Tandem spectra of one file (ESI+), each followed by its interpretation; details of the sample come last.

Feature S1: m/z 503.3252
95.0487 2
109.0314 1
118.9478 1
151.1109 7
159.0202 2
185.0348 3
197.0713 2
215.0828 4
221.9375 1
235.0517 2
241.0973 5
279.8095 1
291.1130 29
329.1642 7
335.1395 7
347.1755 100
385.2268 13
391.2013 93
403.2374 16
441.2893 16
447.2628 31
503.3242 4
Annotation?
Likely formula C30H47O4P ([M+H]+, ion C30H48O4P+). Class: Benzene and substituted derivatives. RT 25.8 min.
Annotated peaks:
  151.1109 C10H15O+
  241.0973 C12H18O3P+
  291.1130 C16H20O3P+
  335.1395 C18H24O4P+
  347.1755 C20H28O3P+
  391.2013 C22H32O4P+
  403.2374 C24H36O3P+
  447.2628 C26H40O4P+ loss of C4H8
  503.3242 precursor
Ranked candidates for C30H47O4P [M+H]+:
  42% bis(2,4-ditert-butylphenyl) 2-hydroxyethyl phosphite, CC(C)(C)c1ccc(OP(OCCO)Oc2ccc(C(C)(C)C)cc2C(C)(C)C)c(C(C)(C)C)c1
  58% something else

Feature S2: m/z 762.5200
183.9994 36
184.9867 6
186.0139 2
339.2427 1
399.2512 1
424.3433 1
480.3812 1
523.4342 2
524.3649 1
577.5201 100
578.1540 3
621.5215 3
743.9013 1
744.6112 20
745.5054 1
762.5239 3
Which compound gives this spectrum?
Fragments are those of a phosphatidylserine. Mass fits PS 34:1, C40H76NO10P, as [M+H]+. RT 28.7 min.
Annotated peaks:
  183.9994 C3H7NO6P+
  762.5239 precursor

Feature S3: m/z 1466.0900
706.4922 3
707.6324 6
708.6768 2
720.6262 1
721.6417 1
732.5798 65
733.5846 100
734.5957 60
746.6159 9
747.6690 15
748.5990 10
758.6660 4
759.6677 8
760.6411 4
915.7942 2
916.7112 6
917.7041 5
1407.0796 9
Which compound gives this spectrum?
No annotation. RT 38.3 min.

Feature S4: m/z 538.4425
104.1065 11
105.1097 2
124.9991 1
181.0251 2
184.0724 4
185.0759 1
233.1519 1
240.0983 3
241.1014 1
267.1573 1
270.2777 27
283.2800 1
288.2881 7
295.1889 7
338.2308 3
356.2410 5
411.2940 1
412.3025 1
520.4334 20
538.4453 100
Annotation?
Ion formula probably C32H60NO5+. RT 26.7 min.
Annotated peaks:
  104.1065 C5H14NO+
  184.0724 C9H12O4+•
  270.2777 C17H36NO+
  288.2881 C17H38NO2+
  295.1889 C17H27O4+
  338.2308 C19H32NO4+
  356.2410 C19H34NO5+
  412.3025 C23H42NO5+
  520.4334 C32H58NO4+ loss of H2O
  538.4453 precursor

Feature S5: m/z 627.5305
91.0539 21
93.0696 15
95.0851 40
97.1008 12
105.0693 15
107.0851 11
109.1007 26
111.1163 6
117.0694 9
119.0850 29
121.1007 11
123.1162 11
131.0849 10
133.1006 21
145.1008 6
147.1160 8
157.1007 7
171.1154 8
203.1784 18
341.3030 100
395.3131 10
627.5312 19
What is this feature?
Likely formula C41H72O5 ([M+H-H2O]+, ion C41H71O4+). RT 26.6 min.
Annotated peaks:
  91.0539 C7H7+
  93.0696 C7H9+
  95.0851 C7H11+
  97.1008 C7H13+
  105.0693 C8H9+
  107.0851 C8H11+
  109.1007 C8H13+
  111.1163 C8H15+
  117.0694 C9H9+
  119.0850 C9H11+
  121.1007 C9H13+
  123.1162 C9H15+
  131.0849 C10H11+
  133.1006 C10H13+
  145.1008 C11H13+
  147.1160 C11H15+
  157.1007 C12H13+
  171.1154 C13H15+
  203.1784 C15H23+
  341.3030 C21H41O3+
  395.3131 C24H43O4+
  627.5312 precursor

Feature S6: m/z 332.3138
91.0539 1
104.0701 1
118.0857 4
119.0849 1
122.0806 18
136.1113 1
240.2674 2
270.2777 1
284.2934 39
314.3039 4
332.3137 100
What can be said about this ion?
Ion formula probably C19H42NO3+. RT 19.4 min.
Annotated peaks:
  118.0857 C5H12NO2+
  122.0806 C4H12NO3+
  240.2674 C16H34N+ loss of C3H8O3
  284.2934 C18H38NO+ loss of CH4O2
  314.3039 C19H40NO2+ loss of H2O
  332.3137 precursor

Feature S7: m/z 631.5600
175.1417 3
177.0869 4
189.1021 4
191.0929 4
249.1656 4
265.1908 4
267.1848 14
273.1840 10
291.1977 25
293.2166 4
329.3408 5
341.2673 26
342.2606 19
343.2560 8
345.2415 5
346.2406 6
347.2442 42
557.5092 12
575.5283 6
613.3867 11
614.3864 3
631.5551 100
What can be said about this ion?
Not annotated. RT 29.3 min.

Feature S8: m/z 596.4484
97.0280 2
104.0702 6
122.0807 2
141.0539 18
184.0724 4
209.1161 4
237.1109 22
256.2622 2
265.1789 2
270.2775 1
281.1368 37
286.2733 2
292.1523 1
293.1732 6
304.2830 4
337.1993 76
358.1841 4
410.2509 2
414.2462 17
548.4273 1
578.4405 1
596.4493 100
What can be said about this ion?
Ion C34H62NO7+; neutral C34H61NO7, RDBE 5; structure open. RT 20.5 min.
Annotated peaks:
  104.0702 C4H10NO2+
  141.0539 C7H9O3+
  209.1161 C12H17O3+
  237.1109 C13H17O4+
  281.1368 C15H21O5+
  293.1732 C17H25O4+
  304.2830 C17H38NO3+
  337.1993 C19H29O5+
  358.1841 C17H28NO7+
  414.2462 C21H36NO7+
  596.4493 precursor

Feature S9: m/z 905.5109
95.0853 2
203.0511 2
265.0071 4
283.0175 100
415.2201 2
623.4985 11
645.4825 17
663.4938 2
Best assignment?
[M+Na]+ of PI 38:6, C47H79O13P. RT 24.1 min.
Annotated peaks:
  265.0071 C6H11NaO8P+
  283.0175 C6H13NaO9P+

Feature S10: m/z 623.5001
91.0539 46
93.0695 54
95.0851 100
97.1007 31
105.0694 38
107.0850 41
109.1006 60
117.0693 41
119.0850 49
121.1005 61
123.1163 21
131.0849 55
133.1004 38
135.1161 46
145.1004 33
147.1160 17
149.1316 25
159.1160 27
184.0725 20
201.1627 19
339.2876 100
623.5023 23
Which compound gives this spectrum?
Likely formula C41H68O5 ([M+H-H2O]+, ion C41H67O4+). Class: Glycerolipids. RT 23.5 min.
Annotated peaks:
  91.0539 C7H7+
  93.0695 C7H9+
  95.0851 C7H11+
  97.1007 C7H13+
  105.0694 C8H9+
  107.0850 C8H11+
  109.1006 C8H13+
  117.0693 C9H9+
  119.0850 C9H11+
  121.1005 C9H13+
  123.1163 C9H15+
  131.0849 C10H11+
  133.1004 C10H13+
  135.1161 C10H15+
  145.1004 C11H13+
  147.1160 C11H15+
  149.1316 C11H17+
  159.1160 C12H15+
  184.0725 C9H12O4+•
  201.1627 C15H21+
  339.2876 C21H39O3+
  623.5023 precursor

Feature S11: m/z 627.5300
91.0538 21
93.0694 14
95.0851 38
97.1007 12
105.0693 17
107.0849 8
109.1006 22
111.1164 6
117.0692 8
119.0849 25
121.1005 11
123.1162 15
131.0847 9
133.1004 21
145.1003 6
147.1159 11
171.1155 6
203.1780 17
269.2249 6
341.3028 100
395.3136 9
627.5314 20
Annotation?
Likely formula C41H72O5 ([M+H-H2O]+, ion C41H71O4+). Class: Glycerolipids. RT 32.8 min.
Annotated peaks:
  91.0538 C7H7+
  93.0694 C7H9+
  95.0851 C7H11+
  97.1007 C7H13+
  105.0693 C8H9+
  107.0849 C8H11+
  109.1006 C8H13+
  111.1164 C8H15+
  117.0692 C9H9+
  119.0849 C9H11+
  121.1005 C9H13+
  123.1162 C9H15+
  131.0847 C10H11+
  133.1004 C10H13+
  145.1003 C11H13+
  147.1159 C11H15+
  171.1155 C13H15+
  203.1780 C15H23+
  269.2249 C20H29+
  341.3028 C21H41O3+
  395.3136 C24H43O4+
  627.5314 precursor

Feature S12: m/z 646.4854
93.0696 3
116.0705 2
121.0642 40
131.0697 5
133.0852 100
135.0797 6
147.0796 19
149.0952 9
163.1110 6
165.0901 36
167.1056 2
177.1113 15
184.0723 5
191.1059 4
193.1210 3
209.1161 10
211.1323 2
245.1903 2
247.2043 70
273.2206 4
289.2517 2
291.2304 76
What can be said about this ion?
Likely formula C35H64O9 ([M+NH4]+, ion C35H68NO9+). Class: Phenol ethers. RT 19.1 min.
Annotated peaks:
  121.0642 C8H9O+
  131.0697 C6H11O3+
  135.0797 C9H11O+
  147.0796 C10H11O+
  149.0952 C10H13O+
  163.1110 C11H15O+
  165.0901 C10H13O2+
  191.1059 C12H15O2+
  209.1161 C12H17O3+
  247.2043 C17H27O+
  273.2206 C19H29O+
  291.2304 C19H31O2+
Ranked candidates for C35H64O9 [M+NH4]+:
  8% CCCCCCCCCc1ccc(OCCOCCOCCOCCOCCOCCOCCOCCOCCCC)cc1
  6% CCCCCCCCCc1ccc(OCCOCCOCCOCCOCCOCCOCCOCCOC(C)(C)C)cc1 (in silico)
  86% something else

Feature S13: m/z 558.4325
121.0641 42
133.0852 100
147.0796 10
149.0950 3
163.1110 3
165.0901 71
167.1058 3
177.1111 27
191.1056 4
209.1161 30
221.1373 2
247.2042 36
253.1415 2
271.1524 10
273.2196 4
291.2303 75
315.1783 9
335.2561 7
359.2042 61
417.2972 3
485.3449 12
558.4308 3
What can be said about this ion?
Likely formula C31H56O7 ([M+NH4]+, ion C31H60NO7+). RT 20.2 min.
Annotated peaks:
  121.0641 C8H9O+
  147.0796 C10H11O+
  165.0901 C10H13O2+
  191.1056 C12H15O2+
  209.1161 C12H17O3+
  247.2042 C17H27O+
  271.1524 C14H23O5+
  291.2303 C19H31O2+
  315.1783 C16H27O6+
  359.2042 C18H31O7+
  485.3449 C27H49O7+ loss of C4H11N
  558.4308 precursor

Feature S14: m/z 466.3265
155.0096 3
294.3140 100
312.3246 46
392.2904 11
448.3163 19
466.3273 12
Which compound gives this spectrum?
Likely formula C23H48NO6P ([M+H]+, ion C23H49NO6P+). Class: Glycerophospholipids. RT 23.4 min.
Annotated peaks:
  294.3140 C20H40N+
  312.3246 C20H42NO+
  392.2904 C20H43NO4P+ loss of C3H6O2
  448.3163 C23H47NO5P+ loss of H2O
  466.3273 precursor

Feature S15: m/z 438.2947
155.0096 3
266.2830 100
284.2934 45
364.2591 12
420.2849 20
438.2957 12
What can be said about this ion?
LPE O-16:1, C21H44NO6P, [M+H]+ (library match). RT 19.9 min.
Annotated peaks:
  155.0096 C3H8O5P+
  266.2830 C18H36N+
  284.2934 C18H38NO+
  364.2591 C18H39NO4P+ loss of C3H6O2
  420.2849 C21H43NO5P+ loss of H2O
  438.2957 precursor

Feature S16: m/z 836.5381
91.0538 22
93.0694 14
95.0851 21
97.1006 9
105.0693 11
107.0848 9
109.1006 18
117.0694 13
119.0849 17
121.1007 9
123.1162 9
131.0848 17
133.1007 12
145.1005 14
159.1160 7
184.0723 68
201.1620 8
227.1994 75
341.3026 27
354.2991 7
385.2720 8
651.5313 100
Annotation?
PS 40:6, C46H78NO10P, [M+H]+; phosphatidylserine by its class-specific fragments. RT 26.4 min.
Annotated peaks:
  91.0538 C7H7+
  93.0694 C7H9+
  95.0851 C7H11+
  97.1006 C7H13+
  105.0693 C8H9+
  107.0848 C8H11+
  109.1006 C8H13+
  117.0694 C9H9+
  119.0849 C9H11+
  121.1007 C9H13+
  123.1162 C9H15+
  131.0848 C10H11+
  133.1007 C10H13+
  145.1005 C11H13+
  159.1160 C12H15+
  201.1620 C15H21+
  227.1994 C14H27O2+
  341.3026 C21H41O3+
  354.2991 C21H40NO3+
  385.2720 C25H37O3+

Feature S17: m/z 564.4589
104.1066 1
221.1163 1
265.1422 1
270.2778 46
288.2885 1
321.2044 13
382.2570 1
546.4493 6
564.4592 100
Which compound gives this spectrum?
Ion C34H62NO5+; neutral C34H61NO5, RDBE 5; structure open. RT 26.5 min.
Annotated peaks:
  270.2778 C17H36NO+
  321.2044 C19H29O4+
  546.4493 C34H60NO4+ loss of H2O
  564.4592 precursor

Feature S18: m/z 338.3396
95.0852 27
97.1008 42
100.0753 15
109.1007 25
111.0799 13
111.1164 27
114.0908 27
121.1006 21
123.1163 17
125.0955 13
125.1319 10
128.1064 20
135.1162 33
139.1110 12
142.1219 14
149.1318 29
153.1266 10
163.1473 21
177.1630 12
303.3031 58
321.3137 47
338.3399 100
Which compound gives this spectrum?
Likely formula C22H43NO ([M+H]+, ion C22H44NO+). RT 33.2 min.
Annotated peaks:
  95.0852 C7H11+
  97.1008 C7H13+
  100.0753 C5H10NO+
  109.1007 C8H13+
  111.0799 C7H11O+
  111.1164 C8H15+
  114.0908 C6H12NO+
  121.1006 C9H13+
  123.1163 C9H15+
  125.0955 C8H13O+
  125.1319 C9H17+
  128.1064 C7H14NO+
  135.1162 C10H15+
  139.1110 C9H15O+
  142.1219 C8H16NO+
  149.1318 C11H17+
  153.1266 C10H17O+
  163.1473 C12H19+
  177.1630 C13H21+
  303.3031 C22H39+ loss of H2O + NH3
  321.3137 C22H41O+ loss of NH3
  338.3399 precursor

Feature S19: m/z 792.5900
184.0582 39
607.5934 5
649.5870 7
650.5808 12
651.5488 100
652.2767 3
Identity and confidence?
Unknown. RT 39.1 min.

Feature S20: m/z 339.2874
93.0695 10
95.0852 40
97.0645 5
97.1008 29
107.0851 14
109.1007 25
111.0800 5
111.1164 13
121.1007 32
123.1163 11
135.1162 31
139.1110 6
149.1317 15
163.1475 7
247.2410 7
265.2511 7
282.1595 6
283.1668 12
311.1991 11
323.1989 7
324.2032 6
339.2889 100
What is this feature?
The ion is C21H39O3+. RT 23.9 min.
Annotated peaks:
  93.0695 C7H9+
  95.0852 C7H11+
  97.0645 C6H9O+
  97.1008 C7H13+
  107.0851 C8H11+
  109.1007 C8H13+
  111.0800 C7H11O+
  111.1164 C8H15+
  121.1007 C9H13+
  123.1163 C9H15+
  135.1162 C10H15+
  139.1110 C9H15O+
  149.1317 C11H17+
  163.1475 C12H19+
  247.2410 C18H31+ loss of C3H8O3
  265.2511 C18H33O+ loss of C3H6O2
  339.2889 precursor

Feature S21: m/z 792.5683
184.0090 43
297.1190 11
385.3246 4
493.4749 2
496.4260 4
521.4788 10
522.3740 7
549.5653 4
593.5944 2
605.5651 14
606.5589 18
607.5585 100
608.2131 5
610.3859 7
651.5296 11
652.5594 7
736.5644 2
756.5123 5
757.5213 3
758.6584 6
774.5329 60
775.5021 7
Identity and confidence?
Fragments are those of a phosphatidylserine. Mass fits PS 36:0, C42H82NO10P, as [M+H]+. RT 26.6 min.
Annotated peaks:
  297.1190 C14H19NO6+•
  651.5296 C36H76O7P+
  652.5594 C36H79NO6P+

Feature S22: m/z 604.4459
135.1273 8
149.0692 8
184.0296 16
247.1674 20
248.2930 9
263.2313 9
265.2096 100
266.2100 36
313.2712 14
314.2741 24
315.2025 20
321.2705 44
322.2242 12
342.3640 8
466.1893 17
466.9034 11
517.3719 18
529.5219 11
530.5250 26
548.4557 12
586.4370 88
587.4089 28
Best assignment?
No confident match or formula. RT 25.7 min.

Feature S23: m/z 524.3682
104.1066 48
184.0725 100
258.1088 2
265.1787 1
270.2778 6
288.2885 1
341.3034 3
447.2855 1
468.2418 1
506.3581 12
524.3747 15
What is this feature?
Level 3: LPC 18:0 | C26H54NO7P | [M+H]+. RT 22.4 min.
Annotated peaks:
  104.1066 C5H14NO+
  184.0725 C5H15NO4P+
  270.2778 C17H36NO+
  506.3581 C26H53NO6P+ loss of H2O
  524.3747 precursor

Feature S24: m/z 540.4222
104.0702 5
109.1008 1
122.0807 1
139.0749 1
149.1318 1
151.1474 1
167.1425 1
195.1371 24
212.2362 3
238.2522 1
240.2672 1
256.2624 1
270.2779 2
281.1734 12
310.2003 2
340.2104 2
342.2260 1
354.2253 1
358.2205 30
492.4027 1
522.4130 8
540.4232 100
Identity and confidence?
Ion formula probably C31H58NO6+. RT 19.4 min.
Annotated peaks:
  104.0702 C4H10NO2+
  151.1474 C11H19+
  195.1371 C12H19O2+
  212.2362 C14H30N+
  270.2779 C17H36NO+
  281.1734 C16H25O4+
  310.2003 C17H28NO4+
  340.2104 C18H30NO5+
  358.2205 C18H32NO6+
  522.4130 C31H56NO5+ loss of H2O
  540.4232 precursor

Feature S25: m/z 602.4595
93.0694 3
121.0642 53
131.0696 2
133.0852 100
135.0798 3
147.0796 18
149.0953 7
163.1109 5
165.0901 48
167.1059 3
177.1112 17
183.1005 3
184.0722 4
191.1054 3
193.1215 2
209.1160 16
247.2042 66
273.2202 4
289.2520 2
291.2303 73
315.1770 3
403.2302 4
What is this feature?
Likely formula C33H60O8 ([M+NH4]+, ion C33H64NO8+). Class: Phenol ethers. RT 19.7 min.
Annotated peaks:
  121.0642 C8H9O+
  147.0796 C10H11O+
  149.0953 C10H13O+
  163.1109 C11H15O+
  165.0901 C10H13O2+
  209.1160 C12H17O3+
  247.2042 C17H27O+
  291.2303 C19H31O2+

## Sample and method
Species: Homo sapiens
Acquired on: LTQ Orbitrap Velos
Preparation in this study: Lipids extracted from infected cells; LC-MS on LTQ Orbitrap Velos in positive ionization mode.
Sample metadata: strain: 2B4; material: cells; time: 48 h post-infection; method: lipidomics, positive ionization, LTQ Orbitrap Velos; treatment: mock infection; dose: MOI 5
Study: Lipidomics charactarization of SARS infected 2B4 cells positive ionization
Tags: proteomics
